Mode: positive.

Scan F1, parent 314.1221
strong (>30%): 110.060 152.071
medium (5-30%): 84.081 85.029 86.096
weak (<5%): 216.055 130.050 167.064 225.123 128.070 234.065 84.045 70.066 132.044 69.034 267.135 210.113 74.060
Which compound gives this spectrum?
Likely formula C14H19NO7 ([M+H]+, ion C14H20NO7+). Likely class: Organooxygen compounds. Eluted at 1.3 min.
Candidates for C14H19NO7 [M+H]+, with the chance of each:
- CC(=O)Nc1ccc(OC2OC(CO)C(O)C(O)C2O)cc1 (39%)
- CC(=O)Nc1ccccc1OC1OC(CO)C(O)C(O)C1O (14%)
- other (47%)

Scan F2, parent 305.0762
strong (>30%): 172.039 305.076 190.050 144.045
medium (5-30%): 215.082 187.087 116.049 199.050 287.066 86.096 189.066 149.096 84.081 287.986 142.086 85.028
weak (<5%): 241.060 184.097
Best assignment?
Likely formula C14H12N2O6 ([M+H]+, ion C14H13N2O6+). Likely class: Carboxylic acids and derivatives. Eluted at 1.3 min.
Candidates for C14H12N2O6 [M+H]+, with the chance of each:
- 2-(2-oxo-1,2-dihydroquinoline-4-carboxamido)succinic acid, O=C(O)CC(NC(=O)c1cc(O)nc2ccccc12)C(=O)O (17%)
- other (83%)

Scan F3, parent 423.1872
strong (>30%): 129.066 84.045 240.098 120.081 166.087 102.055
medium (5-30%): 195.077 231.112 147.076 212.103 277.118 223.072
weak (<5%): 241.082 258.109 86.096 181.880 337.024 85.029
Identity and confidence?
Likely formula C19H26N4O7 ([M+H]+, ion C19H27N4O7+). Eluted at 1.3 min.
Candidates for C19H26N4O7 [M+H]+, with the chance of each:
- Glu-Gln-Phe, NC(=O)CCC(NC(=O)C(N)CCC(=O)O)C(=O)NC(Cc1ccccc1)C(=O)O (30%)
- Gln-Glu-Phe, NC(=O)CCC(N)C(=O)NC(CCC(=O)O)C(=O)NC(Cc1ccccc1)C(=O)O (6%)
- other (64%)

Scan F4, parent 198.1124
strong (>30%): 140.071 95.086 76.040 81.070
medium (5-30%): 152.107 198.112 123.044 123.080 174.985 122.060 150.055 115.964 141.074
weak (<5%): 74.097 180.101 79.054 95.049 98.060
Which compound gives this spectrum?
Likely formula C10H15NO3 ([M+H]+, ion C10H16NO3+). Likely class: Carboxylic acids and derivatives. Eluted at 1.4 min.
Candidates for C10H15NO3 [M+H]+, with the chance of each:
- Octadienoylglycine, CCCC=CCCC(=O)N=CC(=O)O (28%)
- other (72%)

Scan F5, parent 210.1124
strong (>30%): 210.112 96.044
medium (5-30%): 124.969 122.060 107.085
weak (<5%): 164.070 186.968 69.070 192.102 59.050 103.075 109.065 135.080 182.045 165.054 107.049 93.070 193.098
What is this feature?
The ion is C11H16NO3+. Eluted at 1.4 min.
Candidates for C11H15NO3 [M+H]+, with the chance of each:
- CCC(C)C(C(=O)O)n1ccccc1=O (in silico) (6%)
- 4-methyl-2-(2-oxo-1-pyridinyl)pentanoic acid, CC(C)CC(C(=O)O)n1ccccc1=O (4%)
- other (90%)

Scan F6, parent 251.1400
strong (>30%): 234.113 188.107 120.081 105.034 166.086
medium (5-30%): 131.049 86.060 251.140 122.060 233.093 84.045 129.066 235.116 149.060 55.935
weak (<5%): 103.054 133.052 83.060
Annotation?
Likely formula C13H18N2O3 ([M+H]+, ion C13H19N2O3+). Likely class: Carboxylic acids and derivatives. Eluted at 1.4 min.
Candidates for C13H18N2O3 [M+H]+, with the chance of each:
- 2-(4-aminobutanoylamino)-3-phenylpropanoic acid, NCCCC(=O)NC(Cc1ccccc1)C(=O)O (in silico) (21%)
- other (79%)

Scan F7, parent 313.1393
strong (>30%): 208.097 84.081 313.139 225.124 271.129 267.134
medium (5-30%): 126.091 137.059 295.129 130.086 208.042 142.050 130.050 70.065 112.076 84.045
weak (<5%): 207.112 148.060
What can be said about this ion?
Likely formula C14H20N2O6 ([M+H]+, ion C14H21N2O6+). Likely class: Carboxylic acids and derivatives. Eluted at 1.4 min.
Candidates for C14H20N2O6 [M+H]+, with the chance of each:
- CC(=O)NC(CCCCNC=C1C(=O)CCOC1=O)C(=O)O (in silico) (5%)
- CC(=O)NC(CCCCn1cc(O)c(=O)cc1CO)C(=O)O (in silico) (5%)
- other (90%)

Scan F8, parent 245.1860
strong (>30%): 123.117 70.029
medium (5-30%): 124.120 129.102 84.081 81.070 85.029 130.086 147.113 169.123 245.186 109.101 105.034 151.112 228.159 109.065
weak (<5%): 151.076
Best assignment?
Likely formula C12H21NO3 ([M+NH4]+, ion C12H25N2O3+). Eluted at 1.5 min.

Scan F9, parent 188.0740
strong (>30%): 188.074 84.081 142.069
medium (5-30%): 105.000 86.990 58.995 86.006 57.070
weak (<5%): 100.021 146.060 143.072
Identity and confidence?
Likely formula C8H13NO2S ([M+H]+, ion C8H14NO2S+). Likely class: Carboxylic acids and derivatives. Eluted at 1.5 min.
Candidates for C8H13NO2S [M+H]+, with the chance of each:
- 2-butan-2-yl-4,5-dihydro-1,3-thiazole-4-carboxylic acid, CCC(C)C1=NC(C(=O)O)CS1 (34%)
- CCCCC1=NC(C(=O)O)CS1 (in silico) (11%)
- other (55%)

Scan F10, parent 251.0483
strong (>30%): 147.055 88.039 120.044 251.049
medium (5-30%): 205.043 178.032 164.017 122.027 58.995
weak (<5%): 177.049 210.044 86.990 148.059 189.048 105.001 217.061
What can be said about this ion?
Likely formula C11H10N2O3S ([M+H]+, ion C11H11N2O3S+). Eluted at 1.6 min.
Candidates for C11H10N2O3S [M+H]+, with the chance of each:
- O=C(O)C1CSC2(N1)C(=O)Nc1ccccc12 (26%)
- O=C(O)C1CSC2Nc3ccccc3C(=O)N21 (in silico) (9%)
- other (65%)

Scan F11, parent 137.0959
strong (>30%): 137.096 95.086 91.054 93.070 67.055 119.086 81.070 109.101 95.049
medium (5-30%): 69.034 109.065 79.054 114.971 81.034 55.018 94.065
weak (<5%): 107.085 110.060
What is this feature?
The ion is C9H13O+. Eluted at 1.6 min.

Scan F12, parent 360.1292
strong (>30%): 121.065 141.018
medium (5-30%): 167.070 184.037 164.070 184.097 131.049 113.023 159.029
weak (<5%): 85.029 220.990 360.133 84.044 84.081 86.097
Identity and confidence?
The ion is C15H22NO9+. Likely class: Organooxygen compounds. Eluted at 1.7 min.

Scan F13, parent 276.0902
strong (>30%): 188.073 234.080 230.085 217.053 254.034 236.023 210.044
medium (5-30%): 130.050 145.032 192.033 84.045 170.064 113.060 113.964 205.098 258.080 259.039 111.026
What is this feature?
Likely formula C11H17NO5S ([M+H]+, ion C11H18NO5S+). Likely class: Carboxylic acids and derivatives. Eluted at 1.7 min.
Candidates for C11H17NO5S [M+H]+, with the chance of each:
- 6-[(2S)-2-acetamido-2-carboxyethyl]sulfanylhex-3-enoic acid, CC(=O)NC(CSCCC=CCC(=O)O)C(=O)O (23%)
- other (77%)

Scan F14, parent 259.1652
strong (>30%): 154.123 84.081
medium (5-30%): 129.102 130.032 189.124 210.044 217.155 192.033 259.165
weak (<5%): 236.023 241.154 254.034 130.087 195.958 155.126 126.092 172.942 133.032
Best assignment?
Likely formula C12H22N2O4 ([M+H]+, ion C12H23N2O4+). Likely class: Carboxylic acids and derivatives. Eluted at 1.7 min.
Candidates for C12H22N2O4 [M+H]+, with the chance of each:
- CCCC(=O)NCCCCC(NC(C)=O)C(=O)O (in silico) (20%)
- CCCC(=O)NC(CCCCNC(C)=O)C(=O)O (in silico) (4%)
- other (76%)

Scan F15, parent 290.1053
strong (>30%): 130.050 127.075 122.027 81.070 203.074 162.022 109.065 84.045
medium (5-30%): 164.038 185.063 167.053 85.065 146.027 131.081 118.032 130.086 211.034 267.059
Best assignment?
Likely formula C12H19NO5S ([M+H]+, ion C12H20NO5S+). Likely class: Carboxylic acids and derivatives. Eluted at 1.8 min.

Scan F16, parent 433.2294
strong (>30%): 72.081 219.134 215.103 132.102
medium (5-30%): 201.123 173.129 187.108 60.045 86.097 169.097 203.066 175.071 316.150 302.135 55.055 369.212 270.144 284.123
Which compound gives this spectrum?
Likely formula C18H32N4O8 ([M+H]+, ion C18H33N4O8+). Likely class: Polypeptides. Eluted at 1.8 min.
Candidates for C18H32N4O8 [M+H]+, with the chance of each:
- CC(C)CC(NC(=O)C(CO)NC(=O)C(CC(=O)O)NC(=O)C(N)C(C)C)C(=O)O (in silico) (8%)
- CCC(C)C(NC(=O)C(CO)NC(=O)C(CC(=O)O)NC(=O)C(N)C(C)C)C(=O)O (in silico) (4%)
- other (88%)

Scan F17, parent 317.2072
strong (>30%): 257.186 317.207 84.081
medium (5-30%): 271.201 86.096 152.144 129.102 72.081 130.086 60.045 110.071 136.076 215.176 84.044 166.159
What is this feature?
Likely formula C15H28N2O5 ([M+H]+, ion C15H29N2O5+). Likely class: Carboxylic acids and derivatives. Eluted at 1.8 min.

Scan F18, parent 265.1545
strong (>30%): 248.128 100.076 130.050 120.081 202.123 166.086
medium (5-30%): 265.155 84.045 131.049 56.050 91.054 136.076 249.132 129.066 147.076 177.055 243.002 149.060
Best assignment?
The ion is C14H21N2O3+. Likely class: Carboxylic acids and derivatives. Eluted at 1.9 min.

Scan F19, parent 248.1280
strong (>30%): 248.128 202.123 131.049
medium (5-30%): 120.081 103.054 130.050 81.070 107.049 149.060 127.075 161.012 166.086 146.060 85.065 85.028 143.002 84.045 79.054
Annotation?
The ion is C14H18NO3+. Eluted at 1.9 min.

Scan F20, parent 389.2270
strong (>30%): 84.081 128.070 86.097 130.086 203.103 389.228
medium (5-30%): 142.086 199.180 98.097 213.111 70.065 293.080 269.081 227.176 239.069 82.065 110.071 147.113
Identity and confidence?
Likely formula C18H32N2O7 ([M+H]+, ion C18H33N2O7+). Likely class: Carboxylic acids and derivatives. Eluted at 1.9 min.

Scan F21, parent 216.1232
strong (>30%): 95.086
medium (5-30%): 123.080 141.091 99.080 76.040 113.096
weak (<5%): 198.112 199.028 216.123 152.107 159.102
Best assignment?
The ion is C10H18NO4+. Likely class: Carboxylic acids and derivatives. Eluted at 1.9 min.

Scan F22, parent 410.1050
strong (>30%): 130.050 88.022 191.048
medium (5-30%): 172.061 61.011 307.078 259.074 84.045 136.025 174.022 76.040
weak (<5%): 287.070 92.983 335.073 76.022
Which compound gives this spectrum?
Likely formula C14H23N3O7S2 ([M+H]+, ion C14H24N3O7S2+). Likely class: Carboxylic acids and derivatives. Eluted at 1.9 min.
Candidates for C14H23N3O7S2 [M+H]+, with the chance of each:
- CSCSCC(NC(=O)CCC(NC(C)=O)C(=O)O)C(=O)NCC(=O)O (in silico) (21%)
- CSCSCC(NC(=O)C(CCC(=O)O)NC(C)=O)C(=O)NCC(=O)O (8%)
- other (71%)

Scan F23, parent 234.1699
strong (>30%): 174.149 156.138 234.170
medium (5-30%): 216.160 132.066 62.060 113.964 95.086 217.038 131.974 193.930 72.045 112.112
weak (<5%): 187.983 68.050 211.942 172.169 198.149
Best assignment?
The ion is C11H24NO4+. Eluted at 1.9 min.

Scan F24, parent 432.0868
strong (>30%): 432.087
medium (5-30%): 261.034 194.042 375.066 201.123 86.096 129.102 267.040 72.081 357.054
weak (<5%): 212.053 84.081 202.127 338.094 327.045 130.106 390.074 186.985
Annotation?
Likely formula C14H23N3O7S2 ([M+Na]+, ion C14H23N3NaO7S2+). Likely class: Carboxylic acids and derivatives. Another ion of the same compound would help confirm this. Eluted at 1.9 min.

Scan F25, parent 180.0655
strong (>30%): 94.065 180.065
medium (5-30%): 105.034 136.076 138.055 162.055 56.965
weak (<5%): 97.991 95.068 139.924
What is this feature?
C9H9NO3, [M+H]+: 4-Acetamidobenzoic acid or an isomer (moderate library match). c1(NC(C)=O)ccc(C(=O)O)cc1. Compound class: Benzenoids / Benzene and substituted derivatives. Eluted at 2.0 min.

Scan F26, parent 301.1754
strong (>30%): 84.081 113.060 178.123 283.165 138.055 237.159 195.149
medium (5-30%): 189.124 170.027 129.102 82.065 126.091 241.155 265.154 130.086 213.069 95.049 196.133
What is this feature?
Likely formula C14H24N2O5 ([M+H]+, ion C14H25N2O5+). Likely class: Carboxylic acids and derivatives. Eluted at 2.0 min.
Candidates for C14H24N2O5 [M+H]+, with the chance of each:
- CC(=O)CCCC(=O)NCCCCC(NC(C)=O)C(=O)O (in silico) (9%)
- CCC(=O)CCC(=O)NCCCCC(NC(C)=O)C(=O)O (in silico) (6%)
- other (85%)

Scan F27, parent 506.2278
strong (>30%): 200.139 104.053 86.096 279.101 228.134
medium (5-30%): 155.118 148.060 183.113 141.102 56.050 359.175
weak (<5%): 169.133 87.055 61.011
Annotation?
Likely formula C20H35N5O8S ([M+H]+, ion C20H36N5O8S+). Likely class: Polypeptides. Eluted at 2.0 min.
Candidates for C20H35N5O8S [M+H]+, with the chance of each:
- CCC(C)C(NC(=O)C(N)CC(N)=O)C(=O)NC(CCSC)C(=O)NC(CCC(=O)O)C(=O)O (in silico) (11%)
- CSCCC(NC(=O)C(CC(C)C)NC(=O)C(N)CC(N)=O)C(=O)NC(CCC(=O)O)C(=O)O (in silico) (5%)
- other (84%)

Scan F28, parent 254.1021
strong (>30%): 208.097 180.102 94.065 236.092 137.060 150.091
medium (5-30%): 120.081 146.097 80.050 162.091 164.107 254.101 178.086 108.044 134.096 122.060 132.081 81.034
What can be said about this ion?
Likely formula C12H15NO5 ([M+H]+, ion C12H16NO5+). Eluted at 2.0 min.
Candidates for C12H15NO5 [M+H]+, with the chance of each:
- O=Cc1ccc(CO)n1CCCCC(=O)C(=O)O (in silico) (7%)
- 2-(2-formylpyrrol-1-yl)heptanedioic acid, O=Cc1cccn1C(CCCCC(=O)O)C(=O)O (4%)
- other (89%)

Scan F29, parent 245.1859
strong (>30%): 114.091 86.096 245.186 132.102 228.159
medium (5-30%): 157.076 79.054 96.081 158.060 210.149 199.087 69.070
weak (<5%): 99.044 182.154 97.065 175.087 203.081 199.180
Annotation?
Likely formula C12H24N2O3 ([M+H]+, ion C12H25N2O3+). Likely class: Carboxylic acids and derivatives. Eluted at 2.0 min.
Candidates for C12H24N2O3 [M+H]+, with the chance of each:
- 2-(6-aminohexanoylamino)-4-methylpentanoic acid, CC(C)CC(NC(=O)CCCCCN)C(=O)O (22%)
- 2-(6-aminohexanoylamino)-3-methylpentanoic acid, CCC(C)C(NC(=O)CCCCCN)C(=O)O (8%)
- N-(6-aminohexanoyl)-6-aminohexanoic acid, NCCCCCC(=O)NCCCCCC(=O)O (7%)
- other (63%)

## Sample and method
Sample origin: Mus musculus
Mass spectrometer: Q Exactive
Study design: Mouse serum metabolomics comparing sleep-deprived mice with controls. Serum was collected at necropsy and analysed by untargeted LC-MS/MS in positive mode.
Extract: methanol-water (4:1)
Method: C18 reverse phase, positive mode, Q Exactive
Treatment: sleep deprivation
Strain: C57BL/6N
Material: serum
Data set: ONR Primary - plasma
Tags: sleep, GNPS, plasma, metabolomics
